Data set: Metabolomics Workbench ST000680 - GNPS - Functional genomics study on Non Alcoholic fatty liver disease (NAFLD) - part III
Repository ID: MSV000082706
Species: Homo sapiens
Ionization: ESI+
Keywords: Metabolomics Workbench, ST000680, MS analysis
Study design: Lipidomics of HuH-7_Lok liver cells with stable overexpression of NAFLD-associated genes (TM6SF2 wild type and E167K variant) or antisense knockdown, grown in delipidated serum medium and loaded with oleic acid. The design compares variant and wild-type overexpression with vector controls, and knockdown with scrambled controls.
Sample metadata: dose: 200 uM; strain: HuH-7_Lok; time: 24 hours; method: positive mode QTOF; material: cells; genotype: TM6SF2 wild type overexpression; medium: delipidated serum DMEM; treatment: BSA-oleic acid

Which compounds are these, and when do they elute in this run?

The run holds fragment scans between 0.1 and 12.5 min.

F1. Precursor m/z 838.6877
large (over 50%) at m/z 551.502 [C35H67O4+]	565.481 [C35H65O5+].
medium (10 to 50%) at m/z 493.423 [C31H57O4+]	523.471 [C33H63O4+]	579.530	821.703.
small (up to 10%) at m/z 537.450 [C33H61O5+]	547.467	567.438	569.458 [C37H61O4+]	571.470	575.499	578.518	593.508	595.470 [C39H63O4+]	621.483.
ID: [M+NH4]+ of TG 50:7, C53H88O6 (rule-based lipid annotation). RT 9.5 min.

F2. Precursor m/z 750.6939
large (over 50%) at m/z 715.656 [C47H87O4+ loss of H2O + NH3].
medium (10 to 50%) at m/z 339.289 [C21H39O3+]	451.412 [C29H55O3+]	750.693 [C47H92NO5+ precursor].
small (up to 10%) at m/z 88.114	733.667 [C47H89O5+ loss of NH3].
ID: diacylglycerol; DG 18:1_26:1; C47H88O5; [M+NH4]+. Double-bond positions are not determined. RT 9.7 min.

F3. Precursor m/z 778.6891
large (over 50%) at m/z 507.439 [C32H59O4+]	778.688 [C48H92NO6+ precursor].
medium (10 to 50%) at m/z 479.408 [C30H55O4+]	493.424 [C31H57O4+]	519.439 [C33H59O4+]	521.455 [C33H61O4+]	533.455 [C34H61O4+]	535.471 [C34H63O4+]	547.471 [C35H63O4+]	561.486 [C36H65O4+]	575.500 [C37H67O4+].
small (up to 10%) at m/z 481.424 [C30H57O4+]	505.423 [C32H57O4+]	522.524 [C34H68NO2+]	563.500 [C36H67O4+]	589.515	603.532 [C39H71O4+]	761.657.
ID: [M+NH4]+ of TG 45:2, C48H88O6 (rule-based lipid annotation). RT 9.7 min.

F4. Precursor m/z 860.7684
large (over 50%) at m/z 575.501 [C37H67O4+].
medium (10 to 50%) at m/z 88.113	547.469 [C35H63O4+]	549.484 [C35H65O4+]	577.515	843.712.
small (up to 10%) at m/z 311.259	339.289 [C21H39O3+]	561.450 [C35H61O5+]	573.485 [C37H65O4+]	587.467	589.482 [C37H65O5+]	601.520	603.532 [C39H71O4+].
ID: Ion formula C54H102NO6+; adduct and structure open. Likely class: Glycerolipids. RT 9.6 min.

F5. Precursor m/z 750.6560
large (over 50%) at m/z 750.660 [C46H88NO6+ precursor].
medium (10 to 50%) at m/z 451.376 [C28H51O4+]	479.408 [C30H55O4+]	507.436	522.522 [C34H68NO2+].
small (up to 10%) at m/z 88.113	465.395 [C29H53O4+]	477.392 [C30H53O4+]	493.426 [C31H57O4+]	519.439 [C33H59O4+]	535.472 [C34H63O4+]	540.532 [C34H70NO3+]	547.474 [C35H63O4+]	563.501 [C36H67O4+]	575.504 [C37H67O4+]	603.535 [C39H71O4+]	715.646 [C46H85NO4+•]	732.715.
ID: Ion formula C46H88NO6+; adduct and structure open. RT 9.4 min.

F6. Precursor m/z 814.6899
large (over 50%) at m/z 814.687 [C51H92NO6+ precursor].
medium (10 to 50%) at m/z 543.437 [C35H59O4+]	545.454 [C35H61O4+]	547.469 [C35H63O4+].
small (up to 10%) at m/z 233.190	311.257 [C19H35O3+]	491.407 [C31H55O4+]	493.424 [C31H57O4+]	515.406 [C33H55O4+]	517.423 [C33H57O4+]	519.436	549.484	571.468	573.485 [C37H65O4+]	575.500 [C37H67O4+]	599.498	779.656	797.659.
ID: Lipid: TG 48:5 (C51H88O6, [M+NH4]+). RT 9.6 min.

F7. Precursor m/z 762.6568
large (over 50%) at m/z 762.658 [C47H88NO6+ precursor].
medium (10 to 50%) at m/z 463.376 [C29H51O4+]	465.392 [C29H53O4+]	491.408 [C31H55O4+]	519.439 [C33H59O4+]	547.470 [C35H63O4+]	575.501 [C37H67O4+].
small (up to 10%) at m/z 184.073	437.362 [C27H49O4+]	493.422 [C31H57O4+]	517.425 [C33H57O4+]	521.455 [C33H61O4+]	545.454 [C35H61O4+]	573.486 [C37H65O4+]	601.514	629.550 [C41H73O4+]	680.617 [C42H82NO5+ loss of C5H6O]	745.631 [C47H85O6+ loss of NH3].
ID: [M+NH4]+ of TG 44:3, C47H84O6 (rule-based lipid annotation). RT 9.3 min.

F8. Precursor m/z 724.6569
large (over 50%) at m/z 724.659 [C48H86NO3+ precursor].
medium (10 to 50%) at m/z 407.367 [C30H47+]	425.378 [C30H49O+]	689.616	707.632 [C48H83O3+ loss of NH3].
small (up to 10%) at m/z 135.117 [C10H15+]	149.132 [C11H17+]	161.132 [C12H17+]	175.148 [C13H19+]	177.163 [C13H21+]	189.163 [C14H21+]	203.178 [C15H23+]	215.179 [C16H23+]	217.194 [C16H25+]	257.226 [C19H29+]	271.241 [C20H31+]	283.241 [C21H31+]	285.257 [C21H33+].
ID: Likely formula C48H82O3 ([M+NH4]+, ion C48H86NO3+). RT 9.2 min.

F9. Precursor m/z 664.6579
large (over 50%) at m/z 646.646 [C43H84NO2+ loss of H2O].
medium (10 to 50%) at m/z 264.268 [C18H34N+]	278.284 [C19H36N+]	628.636 [C43H82NO+ loss of 2 H2O]	664.658 [C43H86NO3+ precursor].
small (up to 10%) at m/z 292.299	296.295	552.332	608.389.
ID: Likely formula C43H85NO3 ([M+H]+, ion C43H86NO3+). Likely class: Sphingolipids. RT 9.1 min.

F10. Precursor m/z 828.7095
large (over 50%) at m/z 828.707 [C52H94NO6+ precursor].
medium (10 to 50%) at m/z 522.522 [C34H68NO2+]	810.765.
small (up to 10%) at m/z 505.422 [C32H57O4+]	507.439 [C32H59O4+]	519.437	531.438 [C34H59O4+]	533.456 [C34H61O4+]	540.533 [C34H70NO3+]	545.452	546.515 [C40H66+•]	547.473 [C35H63O4+]	548.537 [C36H70NO2+]	557.463	559.475 [C36H63O4+]	573.487 [C37H65O4+]	585.486 [C38H65O4+]	811.676 [C52H91O6+ loss of NH3].
ID: Ion formula C52H94NO6+; adduct and structure open. RT 9.6 min.

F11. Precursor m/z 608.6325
large (over 50%) at m/z 608.631 [C40H82NO2+ precursor].
medium (10 to 50%) at m/z 268.300 [C18H38N+]	590.621 [C40H80NO+ loss of H2O].
small (up to 10%) at m/z 240.268 [C16H34N+]	286.309 [C18H40NO+]	339.294	340.355	368.385	573.469	573.494	591.592.
ID: Level 3: related to Cer 40:0;O2, with -O (-15.9949 Da). (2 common, 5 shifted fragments) That gives C40H81NO2 ([M+H]+). Suggests one oxygen fewer (a deoxy form). The scaffold is a hypothesis. RT 9.0 min.

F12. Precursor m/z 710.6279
large (over 50%) at m/z 710.626 [C43H84NO6+ precursor].
medium (10 to 50%) at m/z 409.330 [C25H45O4+]	411.347 [C25H47O4+]	437.361 [C27H49O4+]	577.516 [C37H69O4+]	605.548 [C39H73O4+].
small (up to 10%) at m/z 383.314 [C23H43O4+]	439.379 [C27H51O4+]	465.394 [C29H53O4+]	467.408 [C29H55O4+]	493.425 [C31H57O4+]	495.438 [C31H59O4+]	521.458 [C33H61O4+]	523.469 [C33H63O4+]	549.482	640.628 [C40H82NO4+ loss of C3H2O2]	692.690	693.599 [C43H81O6+ loss of NH3].
ID: Level 3: TG 40:1 | C43H80O6 | [M+NH4]+. RT 9.2 min.

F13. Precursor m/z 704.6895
large (over 50%) at m/z 686.678 [C46H88NO2+ loss of H2O].
medium (10 to 50%) at m/z 320.330 [C22H42N+]	668.667 [C46H86NO+ loss of 2 H2O]	704.689 [C46H90NO3+ precursor].
small (up to 10%) at m/z 292.298 [C20H38N+]	338.340.
ID: Likely formula C46H89NO3 ([M+H]+, ion C46H90NO3+). Likely class: Sphingolipids. RT 9.3 min.

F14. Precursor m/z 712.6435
large (over 50%) at m/z 712.642 [C43H86NO6+ precursor].
medium (10 to 50%) at m/z 439.376 [C27H51O4+]	467.408 [C29H55O4+]	495.439 [C31H59O4+]	523.469 [C33H63O4+]	551.498.
small (up to 10%) at m/z 411.346 [C25H47O4+]	677.634.
ID: Level 3: TG 40:0 | C43H82O6 | [M+NH4]+. RT 9.5 min.

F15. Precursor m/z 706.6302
large (over 50%) at m/z 706.622.
medium (10 to 50%) at m/z 355.319 [C22H43O3+]	391.323 [C25H43O3+]	671.595 [C44H79O4+ loss of H2O + NH3].
small (up to 10%) at m/z 184.073	303.274	317.276	341.305 [C21H41O3+]	369.331	377.303 [C24H41O3+]	383.311	405.331	575.505 [C37H67O4+]	689.591	689.620	689.652	689.711	689.733.
ID: Fragments are those of a diacylglycerol. Mass fits DG 19:0_22:3, C44H80O5, as [M+NH4]+. RT 8.9 min.

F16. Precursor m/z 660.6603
large (over 50%) at m/z 660.662 [C44H86NO2+ precursor].
medium (10 to 50%) at m/z 264.268 [C18H34N+]	292.300 [C20H38N+]	642.647.
small (up to 10%) at m/z 252.269 [C17H34N+]	280.298 [C19H38N+]	282.278 [C18H36NO+]	310.310 [C20H40NO+]	376.395 [C26H50N+]	387.362	630.652 [C43H84NO+ loss of CH2O]	658.556.
ID: Ion formula C44H86NO2+; adduct and structure open. RT 9.3 min.

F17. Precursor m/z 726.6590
large (over 50%) at m/z 726.661 [C44H88NO6+ precursor].
medium (10 to 50%) at m/z 453.395 [C28H53O4+]	467.409 [C29H55O4+]	481.424 [C30H57O4+]	495.437	509.454 [C32H61O4+]	523.466	691.648.
small (up to 10%) at m/z 313.274 [C19H37O3+]	314.277	426.405	439.376 [C27H51O4+]	451.410	452.417	537.491 [C34H65O4+]	565.518 [C36H69O4+]	690.644	709.660.
ID: Ion formula C44H88NO6+; adduct and structure open. Likely class: Glycerolipids. RT 9.6 min.

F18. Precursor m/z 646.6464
large (over 50%) at m/z 646.648 [C43H84NO2+ precursor].
medium (10 to 50%) at m/z 264.267 [C18H34N+]	278.283 [C19H36N+].
small (up to 10%) at m/z 252.267	266.282	282.279 [C18H36NO+]	292.300 [C20H38N+]	296.294 [C19H38NO+]	310.311 [C20H40NO+]	368.392	382.410	616.643 [C42H82NO+ loss of CH2O]	628.635	644.573.
ID: Ion formula C43H84NO2+; adduct and structure open. RT 9.1 min.

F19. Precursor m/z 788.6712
large (over 50%) at m/z 788.668 [C49H90NO6+ precursor].
medium (10 to 50%) at m/z 517.423 [C33H57O4+]	519.438 [C33H59O4+]	545.453.
small (up to 10%) at m/z 184.073	311.258	465.392 [C29H53O4+]	489.390	491.406	521.453 [C33H61O4+]	543.437 [C35H59O4+]	547.469 [C35H63O4+]	549.484 [C35H65O4+]	571.474 [C37H63O4+]	573.486 [C37H65O4+]	771.647 [C49H87O6+ loss of NH3].
ID: [M+NH4]+ of TG 46:4, C49H86O6 (rule-based lipid annotation). RT 9.6 min.

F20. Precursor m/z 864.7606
large (over 50%) at m/z 565.481 [C35H65O5+]	577.517 [C37H69O4+]	591.496 [C37H67O5+]	864.756 [C53H102NO7+ precursor].
medium (10 to 50%) at m/z 519.439	549.486 [C35H65O4+]	847.734 [C53H99O7+ loss of NH3].
small (up to 10%) at m/z 551.498	563.467 [C35H63O5+]	593.510 [C37H69O5+]	601.515	604.532 [C38H70NO4+]	605.543	619.527 [C39H71O5+]	621.483	829.723.
ID: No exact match. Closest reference: TG 51:2 ([M+NH4]+ 862.7858), shifted by +1.9793 (+O -CH2). 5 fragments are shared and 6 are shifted. Ion C53H102NO7+, neutral C53H98O7. The formula is firmer than the structure. RT 9.6 min.

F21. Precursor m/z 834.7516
large (over 50%) at m/z 549.484 [C35H65O4+]	817.739.
medium (10 to 50%) at m/z 88.113 [C5H14N+]	521.454 [C33H61O4+]	534.487 [C34H64NO3+]	535.491.
small (up to 10%) at m/z 313.273 [C19H37O3+]	523.469 [C33H63O4+]	547.471 [C35H63O4+]	551.499	561.454	575.500 [C37H67O4+]	577.513.
ID: Tentative composition C52H100NO6+. Another ion of the same compound would help confirm this. RT 9.6 min.

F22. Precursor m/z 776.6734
large (over 50%) at m/z 522.523 [C34H68NO2+].
medium (10 to 50%) at m/z 477.391 [C30H53O4+]	494.490	505.422 [C32H57O4+]	507.440 [C32H59O4+]	533.452	540.534 [C34H70NO3+]	545.454 [C35H61O4+]	547.471 [C35H63O4+]	561.486 [C36H65O4+]	758.733.
small (up to 10%) at m/z 284.293 [C18H38NO+]	479.409 [C30H55O4+]	491.406	504.514 [C34H66NO+]	519.437 [C33H59O4+]	520.506 [C34H66NO2+]	535.470 [C34H63O4+].
ID: Ion formula C48H90NO6+; adduct and structure open. RT 9.5 min.

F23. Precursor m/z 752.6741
large (over 50%) at m/z 752.674 [C46H90NO6+ precursor].
medium (10 to 50%) at m/z 453.394 [C28H53O4+]	479.408 [C30H55O4+]	481.424 [C30H57O4+]	493.423 [C31H57O4+]	507.439 [C32H59O4+]	509.454 [C32H61O4+]	521.455 [C33H61O4+]	535.471 [C34H63O4+]	549.484	717.664 [C46H87NO4+•].
small (up to 10%) at m/z 452.419	465.389	467.407 [C29H55O4+]	495.438 [C31H59O4+]	563.500 [C36H67O4+]	577.516 [C37H69O4+]	735.657.
ID: Ion formula C46H90NO6+; adduct and structure open. RT 9.6 min.

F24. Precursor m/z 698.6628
large (over 50%) at m/z 663.625 [C43H83O4+ loss of H2O + NH3].
medium (10 to 50%) at m/z 313.271	425.398 [C27H53O3+]	453.427	698.664 [C43H88NO5+ precursor].
small (up to 10%) at m/z 285.241 [C17H33O3+].
ID: Level 3: DG 40:0 | C43H84O5 | [M+NH4]+. RT 9.6 min.
